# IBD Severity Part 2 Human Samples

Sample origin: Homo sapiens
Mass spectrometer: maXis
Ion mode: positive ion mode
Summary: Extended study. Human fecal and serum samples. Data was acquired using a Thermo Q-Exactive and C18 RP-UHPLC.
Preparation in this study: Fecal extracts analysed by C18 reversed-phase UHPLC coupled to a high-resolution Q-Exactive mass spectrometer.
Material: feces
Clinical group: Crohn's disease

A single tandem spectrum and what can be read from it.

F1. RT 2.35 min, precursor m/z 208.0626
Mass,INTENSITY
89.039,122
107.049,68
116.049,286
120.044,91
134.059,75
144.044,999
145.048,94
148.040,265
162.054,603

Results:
F1 (208.0626): Likely formula C10H9NO4 ([M+H]+, ion C10H10NO4+). (p = 0.98).
Peak formulas, by exact mass: 89.039 C7H5+ (C3H5NO4 lost); 107.049 C7H7O+ (C3H3NO3 lost); 116.049 C8H6N+ (C2H4O4 lost); 120.044 C7H6NO+ (C3H4O3 lost); 134.059 C8H8NO+ (C2H2O3 lost); 144.044 C9H6NO+ (CH2O2 + H2O lost); 148.040 C8H6NO2+ (C2H4O2 lost); 162.054 C9H8NO2+ (CH2O2 lost)
Chance of each structure for C10H9NO4 [M+H]+: 2-(6-hydroxy-2-oxo-1,3-dihydroindol-3-yl)acetic acid, O=C(O)CC1C(=O)Nc2cc(O)ccc21 0.22; 2-(5-hydroxy-2-oxo-1,3-dihydroindol-3-yl)acetic acid, O=C(O)CC1C(=O)Nc2ccc(O)cc21 (in silico) 0.10; 2-(7-hydroxy-2-oxo-1,3-dihydroindol-3-yl)acetic acid, O=C(O)CC1C(=O)Nc2c(O)cccc21 0.05; none of these 0.63
